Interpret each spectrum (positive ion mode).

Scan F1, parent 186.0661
53.9732: 2 / 56.9820: 2 / 74.0965: 2 / 101.1251: 2 / 130.1586: 6 / 131.0602: 7 "C8H7N2+ (loss of C2HNO)" / 158.0710: 4 "C9H8N3+ (loss of CO)" / 168.0554: 2 "C10H6N3+ (loss of H2O)" / 186.0658: 100 "C10H8N3O+ precursor"
ID: C10H8N3O+; most likely C10H7N3O as [M+H]+. No structure assigned. RT 1.5 min.
Structure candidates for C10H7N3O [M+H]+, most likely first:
- 5-methyl-2-oxo-1H-1,6-naphthyridine-3-carbonitrile, Cc1nccc2[nH]c(=O)c(C#N)cc12: 0.31
- 3,6-dihydropyrazolo[4,5-f]quinolin-9-one, O=c1cc[nH]c2ccc3[nH]ncc3c12: 0.03
- none of these: 0.66

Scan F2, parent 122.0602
77.0384: 10 "C6H5+ (loss of CH3NO)" / 95.0491: 100 "C6H7O+ (loss of HCN)" / 105.0446: 14 / 122.0598: 90 "C7H8NO+ precursor"
ID: Composition C7H8NO+; not identified further. RT 1.9 min.

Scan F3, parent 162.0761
72.0444: 100 "C3H6NO+ (loss of C3H6O3)" / 80.0494: 7 "C5H6N+ (loss of CH6O4)" / 84.0443: 16 "C4H6NO+ (loss of C2H6O3)" / 85.0282: 11 "C4H5O2+ (loss of C2H7NO2)" / 96.0443: 56 "C5H6NO+ (loss of CH6O3)" / 97.0281: 5 "C5H5O2+ (loss of CH7NO2)" / 98.0600: 17 "C5H8NO+ (loss of CH2O2 + H2O)" / 99.1188: 4 / 114.0547: 3 / 126.0546: 15 "C6H8NO2+ (loss of 2 H2O)" / 144.0649: 10 "C6H10NO3+ (loss of H2O)" / 147.0919: 3 / 162.0756: 23 "C6H12NO4+ precursor"
ID: Composition C6H12NO4+; not identified further. RT 6.0 min.

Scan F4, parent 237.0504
57.0869: 4 / 65.0422: 4 / 135.0551: 21 "C7H7N2O+ (loss of C3H2O4)" / 163.0499: 69 "C8H7N2O2+ (loss of C2H2O3)" / 191.0447: 100 "C9H7N2O3+ (loss of CH2O2)" / 192.0523: 9 / 194.2101: 4 / 237.0500: 66 "C10H9N2O5+ precursor"
ID: C10H9N2O5+; most likely C10H8N2O5 as [M+H]+. No structure assigned. RT 1.5 min.

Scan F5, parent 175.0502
92.0493: 3 / 119.0601: 15 "C7H7N2+ (loss of C2O2)" / 120.0439: 6 "C7H6NO+ (loss of C2HNO)" / 147.0550: 90 "C8H7N2O+ (loss of CO)" / 175.0497: 100 "C9H7N2O2+ precursor"
ID: Composition C9H7N2O2+; not identified further. RT 1.8 min.

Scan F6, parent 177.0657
51.9310: 1 / 61.9854: 1 / 104.0493: 17 "C7H6N+ (loss of C2H3NO2)" / 105.8568: 1 / 131.0598: 1 "C8H7N2+ (loss of CH2O2)" / 132.0442: 20 "C8H6NO+ (loss of CH3NO)" / 136.0616: 6 / 156.8815: 1 / 159.0549: 3 "C9H7N2O+ (loss of H2O)" / 160.0390: 13 "C9H6NO2+ (loss of NH3)" / 177.0654: 100 "C9H9N2O2+ precursor"
ID: C9H9N2O2+; most likely C9H8N2O2 as [M+H]+. No structure assigned. RT 1.5 min.

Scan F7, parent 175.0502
80.0130: 3 / 119.0602: 14 "C7H7N2+ (loss of C2O2)" / 120.0442: 5 "C7H6NO+ (loss of C2HNO)" / 147.0549: 85 "C8H7N2O+ (loss of CO)" / 175.0497: 100 "C9H7N2O2+ precursor"
ID: C9H7N2O2+; most likely C9H6N2O2 as [M+H]+. No structure assigned. RT 1.0 min.
Structure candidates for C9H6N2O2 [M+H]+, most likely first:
- Toluene diisocyanate, Cc1ccc(N=C=O)cc1N=C=O: 0.28
- 5-[(E)-(5-oxopyrrol-2-ylidene)methyl]pyrrol-2-one, O=C1C=CC(C=C2C=CC(=O)N2)=N1: 0.04
- 6-methylquinoxaline-5,8-dione, CC1=CC(=O)c2nccnc2C1=O: 0.03
- none of these: 0.65

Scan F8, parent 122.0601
77.0386: 6 "C6H5+ (loss of CH3NO)" / 95.0491: 100 "C6H7O+ (loss of HCN)" / 105.0446: 11 / 122.0598: 84 "C7H8NO+ precursor"
ID: Composition C7H8NO+; not identified further. RT 1.4 min.

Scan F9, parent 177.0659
94.0650: 1 "C6H8N+ (loss of C3HNO2)" / 104.0494: 18 "C7H6N+ (loss of C2H3NO2)" / 131.0602: 1 "C8H7N2+ (loss of CH2O2)" / 132.0442: 18 "C8H6NO+ (loss of CH3NO)" / 136.0613: 1 / 159.0550: 2 "C9H7N2O+ (loss of H2O)" / 160.0389: 13 "C9H6NO2+ (loss of NH3)" / 177.0654: 100 "C9H9N2O2+ precursor"
ID: C9H9N2O2+; most likely C9H8N2O2 as [M+H]+. No structure assigned. RT 0.9 min.

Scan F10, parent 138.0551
67.8887: 5 / 67.9994: 5 / 93.0573: 5 "C6H7N+•" / 94.0650: 24 "C6H8N+ (loss of CO2)" / 96.0556: 6 / 96.9215: 10 / 110.0597: 15 "C6H8NO+ (loss of CO)" / 138.0547: 100 "C7H8NO2+ precursor"
ID: Composition C7H8NO2+; not identified further. RT 2.9 min.

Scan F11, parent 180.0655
53.0362: 3 / 70.0996: 3 / 71.0619: 3 / 75.0185: 3 / 81.0332: 11 "C5H5O+ (loss of C4H5NO2)" / 83.0489: 8 "C5H7O+ (loss of C4H3NO2)" / 95.0487: 3 "C6H7O+ (loss of C3H3NO2)" / 96.0806: 4 "C6H10N+ (loss of C3O3)" / 107.0728: 5 "C7H9N+•" / 124.0755: 14 "C7H10NO+ (loss of C2O2)" / 134.0595: 6 "C8H8NO+ (loss of CH2O2)" / 152.0702: 36 "C8H10NO2+ (loss of CO)" / 180.0650: 100 "C9H10NO3+ precursor"
ID: Composition C9H10NO3+; not identified further. RT 0.9 min.

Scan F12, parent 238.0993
125.0150: 100 "C7H6Cl+ chlorobenzyl" / 128.0618: 3 / 151.0306: 4 "C9H8Cl+ (loss of C4H9NO)" / 152.0257: 5 "C8H7ClN+ (loss of C5H10O)" / 154.0774: 4 / 163.0305: 12 "C10H8Cl+ (loss of C3H9NO)" / 165.0099: 3 "C9H6ClO+ (loss of C4H11N)" / 179.0617: 26 "C11H12Cl+ (loss of C2H5NO)" / 189.0461: 4 "C12H10Cl+ (loss of CH7NO)" / 207.0565: 21 "C12H12ClO+ (loss of CH5N)" / 220.0880: 26 "C13H15ClN+ (loss of H2O)" / 238.0986: 29 "C13H17ClNO+ precursor"
ID: Neutral formula C13H16ClNO ([M+H]+); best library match Ketamine, SMILES N(C)C1(c2ccccc2Cl)CCCCC1=O. RT 0.6 min.

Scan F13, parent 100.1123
83.0854: 100 "C6H11+ (loss of NH3)" / 100.1120: 32 "C6H14N+ precursor"
ID: Composition C6H14N+; not identified further. RT 2.3 min.

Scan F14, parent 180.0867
68.0493: 5 "C4H6N+ (loss of C2H8O5)" / 69.0336: 7 "C4H5O+ (loss of C2H9NO4)" / 70.0652: 8 "C4H8N+ (loss of C2H6O5)" / 72.0444: 100 "C3H6NO+ (loss of C3H8O4)" / 80.0495: 16 "C5H6N+ (loss of CH8O5)" / 81.0335: 6 "C5H5O+ (loss of CH9NO4)" / 84.0444: 14 "C4H6NO+ (loss of C2H8O4)" / 85.0284: 12 "C4H5O2+ (loss of C2H9NO3)" / 96.0444: 91 "C5H6NO+ (loss of CH8O4)" / 97.0282: 5 "C5H5O2+ (loss of CH9NO3)" / 98.0600: 29 "C5H8NO+ (loss of CH6O4)" / 108.0443: 7 "C6H6NO+ (loss of H8O4)" / 114.0549: 8 "C5H8NO2+ (loss of CH6O3)" / 126.0547: 30 "C6H8NO2+ (loss of 3 H2O)" / 127.0386: 4 "C6H7O3+ (loss of 2 H2O + NH3)" / 144.0652: 24 "C6H10NO3+ (loss of 2 H2O)" / 162.0758: 36 "C6H12NO4+ (loss of H2O)"
ID: C6H14NO5+; most likely C6H13NO5 as [M+H]+. No structure assigned. Class: Organooxygen compounds. RT 6.0 min.
Structure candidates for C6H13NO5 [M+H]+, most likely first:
- 3-amino-5-(hydroxymethyl)oxane-2,4,6-triol, NC1C(O)OC(O)C(CO)C1O: 0.08
- Glucosamine, NC1C(O)OC(CO)C(O)C1O: 0.08
- 2-amino-3,4,5,6-tetrahydroxyhexanal, NC(C=O)C(O)C(O)C(O)CO: 0.06
- none of these: 0.78

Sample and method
Mass spectrometer: Thermo Fusion
Material: metabolite standards
Method: positive ion mode
Run type: standard
Project: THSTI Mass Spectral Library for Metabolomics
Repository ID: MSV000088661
